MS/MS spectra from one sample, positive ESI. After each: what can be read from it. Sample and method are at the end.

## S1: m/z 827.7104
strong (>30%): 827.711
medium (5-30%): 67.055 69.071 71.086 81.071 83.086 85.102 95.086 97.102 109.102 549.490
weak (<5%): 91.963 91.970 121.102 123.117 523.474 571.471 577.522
Ion C51H96NaO6+, likely [M+Na]+ of C51H96O6; structure open. Likely class: Glycerolipids. Confidence 0.91. RT = 16.5 min

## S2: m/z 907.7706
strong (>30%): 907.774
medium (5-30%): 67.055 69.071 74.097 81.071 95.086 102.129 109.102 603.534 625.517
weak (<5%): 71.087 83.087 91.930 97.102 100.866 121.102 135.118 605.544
Assigned ions: 109.102 C8H13+, 95.086 C7H11+, 81.071 C6H9+, 67.055 C5H7+. Ion C57H104NaO6+, likely [M+Na]+ of C57H104O6; structure open. Likely class: Glycerolipids. Confidence 0.98. RT = 16.9 min

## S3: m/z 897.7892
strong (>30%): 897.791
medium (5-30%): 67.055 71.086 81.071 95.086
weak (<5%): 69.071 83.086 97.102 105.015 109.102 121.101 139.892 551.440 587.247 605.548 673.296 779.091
Best ion formula, uncertain: C56H106NaO6+. RT = 17.2 min

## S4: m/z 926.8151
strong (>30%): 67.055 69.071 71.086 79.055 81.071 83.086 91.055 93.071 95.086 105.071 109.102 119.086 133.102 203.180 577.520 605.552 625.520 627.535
Fragments: 605.552 C39H73O4+, 81.071 C6H9+. The ion is C59H108NO6+. Likely class: Glycerolipids. Confidence 1.00. RT = 16.7 min

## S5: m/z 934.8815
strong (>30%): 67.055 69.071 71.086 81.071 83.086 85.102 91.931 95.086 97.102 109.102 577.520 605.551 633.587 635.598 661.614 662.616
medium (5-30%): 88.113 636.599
The ion is C59H116NO6+. Likely class: Glycerolipids. Confidence 0.99. RT = 17.7 min

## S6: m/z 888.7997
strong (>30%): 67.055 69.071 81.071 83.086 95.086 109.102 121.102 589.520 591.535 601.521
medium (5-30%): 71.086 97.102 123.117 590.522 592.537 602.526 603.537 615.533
Main product ions: 591.535 C38H71O4+, 95.086 C7H11+. The ion is C56H106NO6+. Likely class: Glycerolipids. Confidence 1.00. RT = 16.8 min

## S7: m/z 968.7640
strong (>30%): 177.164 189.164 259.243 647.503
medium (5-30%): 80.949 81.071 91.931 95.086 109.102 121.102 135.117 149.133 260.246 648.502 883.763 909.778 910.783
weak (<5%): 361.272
Ion C63H102NO6+, likely [M+NH4]+ of C63H98O6; structure open. Likely class: Prenol lipids. Confidence 0.96. RT = 17.2 min.
Candidates for C63H98O6 [M+NH4]+, with the chance of each: CC(C)C1C=C2CCC3C(C)(C(=O)OCC(COC(=O)C4(C)CCCC5(C)C6CCC(C(C)C)C=C6CCC45)OC(=O)C4(C)CCCC5(C)C6CCC(C(C)C)C=C6CCC45)CCCC3(C)C2CC1, p=0.49; CC(C)C1C=C2CCC3C(C)(C(=O)OC(COC(=O)C4(C)CCCC5C4CCC4=CC(C(C)C)CCC45C)COC(=O)C4(C)CCCC5C4CCC4=CC(C(C)C)CCC45C)CCCC3(C)C2CC1, p=0.11; something else, p=0.40

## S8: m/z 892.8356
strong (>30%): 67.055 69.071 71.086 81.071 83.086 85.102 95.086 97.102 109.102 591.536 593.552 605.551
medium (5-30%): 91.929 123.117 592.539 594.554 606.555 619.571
Fragments: 593.552 C38H73O4+, 591.536 C38H71O4+. The ion is C56H110NO6+. Likely class: Glycerolipids. Confidence 1.00. RT = 17.3 min

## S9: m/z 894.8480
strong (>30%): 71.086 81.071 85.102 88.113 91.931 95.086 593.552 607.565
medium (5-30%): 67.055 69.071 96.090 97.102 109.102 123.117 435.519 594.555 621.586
The ion is C56H112NO6+. Likely class: Glycerolipids. Confidence 1.00. RT = 17.5 min

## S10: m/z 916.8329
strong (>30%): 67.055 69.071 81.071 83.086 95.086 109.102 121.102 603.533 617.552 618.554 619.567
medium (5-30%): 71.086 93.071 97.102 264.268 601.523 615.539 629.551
Assigned ions: 617.552 C40H73O4+, 95.086 C7H11+, 81.071 C6H9+. The ion is C58H110NO6+. Likely class: Glycerolipids. Confidence 1.00. RT = 17.0 min

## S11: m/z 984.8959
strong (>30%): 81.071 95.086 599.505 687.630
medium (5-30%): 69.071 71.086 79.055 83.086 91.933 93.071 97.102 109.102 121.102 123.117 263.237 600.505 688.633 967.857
The ion is C63H118NO6+. Likely class: Glycerolipids. Confidence 1.00. RT = 17.4 min

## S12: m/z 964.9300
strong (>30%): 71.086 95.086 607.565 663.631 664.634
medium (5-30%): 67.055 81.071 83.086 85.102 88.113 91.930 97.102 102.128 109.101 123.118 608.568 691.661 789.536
The ion is C61H122NO6+. Likely class: Glycerolipids. Confidence 0.99. RT = 18.2 min

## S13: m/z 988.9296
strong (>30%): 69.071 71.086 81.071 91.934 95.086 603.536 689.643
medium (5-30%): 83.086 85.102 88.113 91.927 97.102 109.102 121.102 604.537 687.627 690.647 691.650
Fragment formulas: 689.643 C45H85O4+, 603.536 C39H71O4+, 95.086 C7H11+. The ion is C63H122NO6+. Likely class: Glycerolipids. Confidence 1.00. RT = 17.9 min

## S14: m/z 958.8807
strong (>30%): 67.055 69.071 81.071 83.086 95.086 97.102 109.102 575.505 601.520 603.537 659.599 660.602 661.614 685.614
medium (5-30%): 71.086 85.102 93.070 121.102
Fragment formulas: 659.599 C43H79O4+, 95.086 C7H11+. The ion is C61H116NO6+. Likely class: Glycerolipids. Confidence 0.99. RT = 17.4 min

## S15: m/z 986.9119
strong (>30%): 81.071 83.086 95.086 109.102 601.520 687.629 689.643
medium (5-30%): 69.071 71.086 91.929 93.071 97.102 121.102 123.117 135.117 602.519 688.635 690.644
The ion is C63H120NO6+. Likely class: Glycerolipids. Confidence 1.00. RT = 17.7 min

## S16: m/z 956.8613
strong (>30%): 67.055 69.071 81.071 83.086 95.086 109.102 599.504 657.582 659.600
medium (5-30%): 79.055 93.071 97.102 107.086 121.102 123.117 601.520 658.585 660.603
The ion is C61H114NO6+. Likely class: Glycerolipids. Confidence 1.00. RT = 17.1 min

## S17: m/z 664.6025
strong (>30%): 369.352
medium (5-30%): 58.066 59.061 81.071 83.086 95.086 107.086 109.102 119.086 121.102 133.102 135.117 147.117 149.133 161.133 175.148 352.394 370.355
Main product ions: 369.352 C27H45+, 352.394 C24H50N+, 161.133 C12H17+, 147.117 C11H15+. The ion is C45H78NO2+. Likely class: Steroids and steroid derivatives. Confidence 0.98. RT = 16.7 min

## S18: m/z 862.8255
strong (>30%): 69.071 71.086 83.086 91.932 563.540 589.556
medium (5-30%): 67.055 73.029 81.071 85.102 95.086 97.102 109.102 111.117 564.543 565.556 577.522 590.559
The ion is C55H108NO5+. Likely class: Glycerolipids. Confidence 1.00. RT = 17.3 min

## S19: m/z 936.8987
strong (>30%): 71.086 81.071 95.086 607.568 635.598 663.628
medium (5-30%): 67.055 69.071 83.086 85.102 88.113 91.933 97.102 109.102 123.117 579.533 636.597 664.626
Assigned ions: 635.598 C41H79O4+, 607.568 C39H75O4+, 95.086 C7H11+. The ion is C59H118NO6+. Likely class: Glycerolipids. Confidence 0.98. RT = 17.9 min

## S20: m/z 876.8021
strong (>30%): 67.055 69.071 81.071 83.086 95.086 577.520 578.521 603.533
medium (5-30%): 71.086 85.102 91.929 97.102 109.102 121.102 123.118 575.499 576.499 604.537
Fragment formulas: 577.520 C37H69O4+, 95.086 C7H11+, 81.071 C6H9+. The ion is C55H106NO6+. Likely class: Glycerolipids. Confidence 1.00. RT = 17.3 min

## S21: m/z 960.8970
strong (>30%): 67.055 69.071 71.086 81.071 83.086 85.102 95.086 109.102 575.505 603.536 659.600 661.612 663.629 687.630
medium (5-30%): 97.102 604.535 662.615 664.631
The ion is C61H118NO6+. Likely class: Glycerolipids. Confidence 0.99. RT = 17.7 min

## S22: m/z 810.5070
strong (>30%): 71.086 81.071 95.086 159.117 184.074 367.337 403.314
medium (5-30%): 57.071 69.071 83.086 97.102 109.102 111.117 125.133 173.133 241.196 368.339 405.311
Fragment formulas: 367.337 C27H43+, 184.074 C5H15NO4P+. Level 4: C47H73NO8P+. RT = 16.9 min

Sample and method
Sample origin: Homo sapiens
Acquired on: Q-Exactive
Preparation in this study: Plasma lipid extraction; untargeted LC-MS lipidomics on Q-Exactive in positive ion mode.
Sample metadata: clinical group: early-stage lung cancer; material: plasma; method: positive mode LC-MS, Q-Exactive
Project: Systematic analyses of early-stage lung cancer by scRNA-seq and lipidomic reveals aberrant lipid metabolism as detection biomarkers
